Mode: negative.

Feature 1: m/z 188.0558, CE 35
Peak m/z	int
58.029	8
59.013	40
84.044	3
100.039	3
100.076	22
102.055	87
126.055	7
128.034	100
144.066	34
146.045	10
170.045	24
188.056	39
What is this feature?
[M-H]- of N-acetyl-dl-glutamic acid (C7H11NO5); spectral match. C(CC(=O)O)C(N=C(C)O)C(=O)O A positional isomer or stereoisomer could give the same spectrum. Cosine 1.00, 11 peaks. Eluted at 11.5 min.
Assigned peaks: 58.029 C2H4NO- loss of C5H6O4; 59.013 C2H3O2- acetate or sugar cross-ring ion; 84.044 C4H6NO- loss of C3H4O4; 100.039 C4H6NO2- loss of C3H4O3; 100.076 C5H10NO- loss of C2O4; 102.055 C4H8NO2- loss of C3H2O3; 126.055 C6H8NO2- loss of CH2O3; 128.034 C5H6NO3- from *CC(N=C(C)O)C(=O)O; 144.066 C6H10NO3- loss of CO2; 146.045 C5H8NO4- loss of C2H2O; 188.056 precursor

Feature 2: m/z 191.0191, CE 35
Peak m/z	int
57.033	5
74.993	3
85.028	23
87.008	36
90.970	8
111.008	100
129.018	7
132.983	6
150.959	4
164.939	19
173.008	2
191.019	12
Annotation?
Level 2: Citric acid | C6H8O7 | [M-H]- | O=C(O)CC(O)(CC(=O)O)C(=O)O. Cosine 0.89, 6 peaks. Eluted at 14.4 min.
Assigned peaks: 57.033 C3H5O- loss of C3H2O6; 85.028 C4H5O2- loss of C2H2O5; 87.008 C3H3O3- loss of C3H4O4; 111.008 C5H3O3- loss of CH4O4; 129.018 C5H5O4- loss of CH2O3; 191.019 precursor

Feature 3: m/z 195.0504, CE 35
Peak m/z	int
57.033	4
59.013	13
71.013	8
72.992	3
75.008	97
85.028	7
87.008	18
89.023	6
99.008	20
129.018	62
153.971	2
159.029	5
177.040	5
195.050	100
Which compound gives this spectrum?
Level 3: C6H12O7 | [M-H]- | Gluconic acid or isomer | O=C(O)C(O)C(O)C(O)C(O)CO No standard was run, so an isomer is possible. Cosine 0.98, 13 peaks. Eluted at 10.9 min.
Assigned peaks: 57.033 C3H5O- loss of C3H6O6; 59.013 C2H3O2- loss of C4H8O5; 71.013 C3H3O2- loss of C3H8O5; 72.992 C2HO3- loss of C4H10O4; 75.008 C2H3O3- loss of C4H8O4; 85.028 C4H5O2- loss of C2H6O5; 87.008 C3H3O3- loss of C3H8O4; 89.023 C3H5O3- loss of C3H6O4; 99.008 C4H3O3- loss of C2H8O4; 129.018 C5H5O4- loss of CH6O3; 159.029 C6H7O5- loss of 2 H2O; 195.050 precursor

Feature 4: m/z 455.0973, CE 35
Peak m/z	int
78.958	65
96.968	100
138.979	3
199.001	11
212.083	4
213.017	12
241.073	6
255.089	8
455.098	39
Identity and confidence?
Level 2: flavin mononucleotide | C17H21N4O9P | [M-H]- | Cc1cc2nc3c(=O)[nH]c(=O)nc-3n(CC(O)C(O)C(O)COP(=O)(O)O)c2cc1C. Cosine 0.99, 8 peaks. Eluted at 9.6 min.
Assigned peaks: 78.958 O3P- metaphosphate; 96.968 H2O4P- dihydrogen phosphate; 241.073 C10H14N2O3P-; 455.098 precursor

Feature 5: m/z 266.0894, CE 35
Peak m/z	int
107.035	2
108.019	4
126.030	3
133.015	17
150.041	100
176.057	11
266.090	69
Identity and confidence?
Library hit: 2'-Deoxyguanosine; C10H13N5O4; [M-H]-; Nc1nc2c(ncn2C2CC(O)C(CO)O2)c(=O)[nH]1. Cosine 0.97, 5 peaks. Eluted at 7.9 min.
Assigned peaks: 107.035 C4H3N4- loss of C6H9NO4; 108.019 C4H2N3O- loss of C6H10N2O3; 150.041 C5H4N5O- from *n1cnc2c(=O)[nH]c(N)nc21; 176.057 C9H8N2O2-•; 266.090 precursor

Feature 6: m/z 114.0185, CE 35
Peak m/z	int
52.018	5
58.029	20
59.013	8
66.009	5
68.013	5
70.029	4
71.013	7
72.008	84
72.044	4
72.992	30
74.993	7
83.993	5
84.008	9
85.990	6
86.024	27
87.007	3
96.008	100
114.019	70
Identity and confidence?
The ion is C4H4NO3-. Eluted at 24.9 min.
Assigned peaks: 52.018 C3H2N- loss of CH2O3; 58.029 C2H4NO- loss of C2O2; 59.013 C2H3O2- loss of C2HNO; 68.013 C3H2NO- loss of CH2O2; 70.029 C3H4NO- loss of CO2; 71.013 C3H3O2- loss of HNCO; 72.008 C2H2NO2- loss of C2H2O; 72.992 C2HO3- loss of C2H3N; 84.008 C3H2NO2- loss of CH2O; 86.024 C3H4NO2- loss of CO; 96.008 C4H2NO2- loss of H2O; 114.019 precursor

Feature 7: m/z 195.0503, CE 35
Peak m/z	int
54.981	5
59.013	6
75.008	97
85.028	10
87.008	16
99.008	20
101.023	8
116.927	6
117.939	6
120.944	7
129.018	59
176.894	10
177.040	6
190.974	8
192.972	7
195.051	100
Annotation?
[M-H]- of C6H12O7. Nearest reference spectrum Gluconic acid, O=C(O)C(O)C(O)C(O)C(O)CO; the fit is partial, so an isomer is as likely. No standard was run, so an isomer is possible. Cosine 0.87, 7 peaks. Eluted at 11.7 min.
Assigned peaks: 59.013 C2H3O2- loss of C4H8O5; 75.008 C2H3O3- loss of C4H8O4; 85.028 C4H5O2- loss of C2H6O5; 87.008 C3H3O3- loss of C3H8O4; 99.008 C4H3O3- loss of C2H8O4; 129.018 C5H5O4- loss of CH6O3; 195.051 precursor

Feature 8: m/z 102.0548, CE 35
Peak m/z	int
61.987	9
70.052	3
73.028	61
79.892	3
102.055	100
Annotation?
The ion is C4H8NO2-. Eluted at 8.0 min.
Assigned peaks: 73.028 C3H5O2- loss of CH3N; 102.055 precursor

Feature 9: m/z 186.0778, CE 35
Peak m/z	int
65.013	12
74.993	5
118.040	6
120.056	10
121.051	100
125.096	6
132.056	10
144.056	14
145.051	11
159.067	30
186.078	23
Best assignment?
Likely formula C9H9N5 ([M-H]-, ion C9H8N5-). Eluted at 14.2 min.
Assigned peaks: 65.013 C3HN2- loss of C6H7N3; 118.040 C6H4N3- loss of C3H4N2; 120.056 C6H6N3- loss of C3H2N2; 121.051 C5H5N4- loss of C4H3N; 132.056 C7H6N3- loss of C2H2N2; 144.056 C8H6N3- loss of CH2N2; 145.051 C7H5N4- loss of C2H3N; 159.067 C8H7N4- loss of HCN; 186.078 precursor

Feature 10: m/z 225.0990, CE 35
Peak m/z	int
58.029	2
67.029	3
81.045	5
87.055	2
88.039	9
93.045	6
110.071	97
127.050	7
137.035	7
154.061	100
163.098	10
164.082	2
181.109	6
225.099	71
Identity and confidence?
[M-H]- of Carnosine (C9H14N4O3); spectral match. NCCC(O)=NC(Cc1cnc[nH]1)C(=O)O A positional isomer or stereoisomer could give the same spectrum. Eluted at 11.8 min.
Assigned peaks: 58.029 C2H4NO- loss of C7H9N3O2; 67.029 C3H3N2- loss of C6H10N2O3; 81.045 C4H5N2- from *Cc1cnc[nH]1; 87.055 C3H7N2O- loss of C6H6N2O2; 88.039 C3H6NO2- loss of C6H7N3O; 93.045 C5H5N2- loss of C4H8N2O3; 110.071 C5H8N3- loss of C4H5NO3; 127.050 C5H7N2O2- loss of C4H6N2O; 137.035 C6H5N2O2- from *C(Cc1cnc[nH]1)C(=O)O; 154.061 C6H8N3O2- loss of C3H5NO; 163.098 C8H11N4- loss of CH2O3; 164.082 C8H10N3O- loss of CH3NO2; 225.099 precursor

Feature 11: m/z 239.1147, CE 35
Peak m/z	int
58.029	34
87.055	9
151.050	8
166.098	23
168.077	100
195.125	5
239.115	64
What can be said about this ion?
C10H16N4O3, seen as [M-H]-. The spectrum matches Anserine, NCCC(=O)NC(Cc1cncn1C)C(=O)O (MSI level 2). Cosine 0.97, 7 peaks. Eluted at 10.2 min.
Assigned peaks: 58.029 C2H4NO- loss of C8H11N3O2; 87.055 C3H7N2O- loss of C7H8N2O2; 151.050 C7H7N2O2- from *C(Cc1cncn1C)C(=O)O; 239.115 precursor

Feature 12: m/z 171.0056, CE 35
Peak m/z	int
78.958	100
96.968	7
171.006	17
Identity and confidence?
Likely formula C3H9O6P ([M-H]-, ion C3H8O6P-). Eluted at 12.5 min.
Assigned peaks: 78.958 O3P- loss of C3H8O3; 96.968 H2O4P- loss of C3H6O2; 171.006 precursor
Chance of each structure for C3H9O6P [M-H]-: Glycerol 3-phosphate, O=P(O)(O)OCC(O)CO, p=0.43; Glycerol 2-phosphate, O=P(O)(O)OC(CO)CO, p=0.23; something else, p=0.34

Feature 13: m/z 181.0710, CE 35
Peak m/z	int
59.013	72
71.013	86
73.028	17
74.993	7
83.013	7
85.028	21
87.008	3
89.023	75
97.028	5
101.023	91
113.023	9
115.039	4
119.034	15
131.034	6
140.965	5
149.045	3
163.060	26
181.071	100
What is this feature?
Level 3: C6H14O6 | [M-H]- | Mannitol or isomer | OC(C(O)CO)C(O)C(O)CO Isomers are not excluded. Eluted at 10.6 min.
Assigned peaks: 59.013 C2H3O2- loss of C4H10O4; 71.013 C3H3O2- loss of C3H10O4; 73.028 C3H5O2- loss of C3H8O4; 83.013 C4H3O2- loss of C2H10O4; 85.028 C4H5O2- loss of C2H8O4; 87.008 C3H3O3- loss of C3H10O3; 89.023 C3H5O3- loss of C3H8O3; 97.028 C5H5O2- loss of CH8O4; 101.023 C4H5O3- loss of C2H8O3; 113.023 C5H5O3- loss of CH8O3; 115.039 C5H7O3- loss of CH6O3; 119.034 C4H7O4- loss of C2H6O2; 131.034 C5H7O4- loss of CH6O2; 149.045 C5H9O5- loss of CH4O; 181.071 precursor

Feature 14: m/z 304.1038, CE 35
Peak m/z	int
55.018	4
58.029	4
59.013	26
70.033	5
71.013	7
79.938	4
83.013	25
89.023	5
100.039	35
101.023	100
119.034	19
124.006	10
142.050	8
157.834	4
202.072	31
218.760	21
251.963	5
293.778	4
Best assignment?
The ion is C12H18NO8-. Eluted at 10.1 min.
Assigned peaks: 59.013 C2H3O2-; 71.013 C3H3O2-; 83.013 C4H3O2-; 89.023 C3H5O3-; 100.039 C4H6NO2-; 101.023 C4H5O3-; 119.034 C4H7O4- loss of C8H11NO4; 142.050 C6H8NO3- loss of C6H10O5

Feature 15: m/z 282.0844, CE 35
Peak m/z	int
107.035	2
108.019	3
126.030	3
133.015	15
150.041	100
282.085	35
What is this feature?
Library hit: Guanosine; C10H13N5O5; [M-H]-; Nc1nc(=O)c2ncn(C3OC(CO)C(O)C3O)c2[nH]1. No standard was run, so an isomer is possible. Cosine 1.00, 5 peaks. Eluted at 9.5 min.
Assigned peaks: 107.035 C4H3N4- loss of C6H9NO5; 108.019 C4H2N3O- loss of C6H10N2O4; 126.030 C4H4N3O2- loss of C6H8N2O3; 150.041 C5H4N5O- from *n1cnc2c(=O)nc(N)[nH]c21; 282.085 precursor

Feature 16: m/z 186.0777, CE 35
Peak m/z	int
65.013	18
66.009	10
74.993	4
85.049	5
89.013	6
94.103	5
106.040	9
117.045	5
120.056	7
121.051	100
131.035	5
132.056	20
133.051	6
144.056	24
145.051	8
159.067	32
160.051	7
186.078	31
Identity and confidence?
Likely formula C9H9N5 ([M-H]-, ion C9H8N5-). Eluted at 16.0 min.
Assigned peaks: 65.013 C3HN2- loss of C6H7N3; 106.040 C5H4N3- loss of C4H4N2; 117.045 C7H5N2- loss of C2H3N3; 120.056 C6H6N3- loss of C3H2N2; 121.051 C5H5N4- loss of C4H3N; 132.056 C7H6N3- loss of C2H2N2; 133.051 C6H5N4- loss of C3H3N; 144.056 C8H6N3- loss of CH2N2; 145.051 C7H5N4- loss of C2H3N; 159.067 C8H7N4- loss of HCN; 186.078 precursor

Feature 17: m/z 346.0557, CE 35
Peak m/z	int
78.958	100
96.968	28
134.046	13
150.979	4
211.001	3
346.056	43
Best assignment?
Putatively adenosine 5'-monophosphate (C10H14N5O7P, [M-H]-): Nc1ncnc2c1ncn2C1OC(COP(=O)(O)O)C(O)C1O The isomer 3'-AMP (Nc1ncnc2c1ncn2C1OC(CO)C(OP(=O)(O)O)C1O) fits about as well. Eluted at 11.5 min.
Assigned peaks: 78.958 O3P-; 96.968 H2O4P-; 134.046 C5H4N5-; 211.001 C6H4N4O3P- loss of C4H9NO4; 346.056 precursor

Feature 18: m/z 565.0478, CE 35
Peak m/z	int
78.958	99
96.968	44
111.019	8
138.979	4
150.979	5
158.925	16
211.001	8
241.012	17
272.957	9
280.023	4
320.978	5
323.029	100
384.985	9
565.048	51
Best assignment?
Level 2: Uridine diphosphate glucose | C15H24N2O17P2 | [M-H]- | O=c1nc(O)ccn1C1OC(COP(=O)(O)OP(=O)(O)OC2OC(CO)C(O)C(O)C2O)C(O)C1O No standard was run, so an isomer is possible. Eluted at 13.4 min.
Assigned peaks: 78.958 O3P-; 96.968 H2O4P-; 111.019 C4H3N2O2-; 138.979 C2H4O5P-; 150.979 C3H4O5P-; 323.029 C14H12O7P-; 565.048 precursor

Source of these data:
Acquired on: Q Exactive
Preparation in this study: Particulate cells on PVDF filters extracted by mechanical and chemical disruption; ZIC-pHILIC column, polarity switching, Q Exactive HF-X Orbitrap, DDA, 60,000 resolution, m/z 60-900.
Material: standard mix of compounds in water
Run type: standard
Method: HILIC negative mode DDA
Sample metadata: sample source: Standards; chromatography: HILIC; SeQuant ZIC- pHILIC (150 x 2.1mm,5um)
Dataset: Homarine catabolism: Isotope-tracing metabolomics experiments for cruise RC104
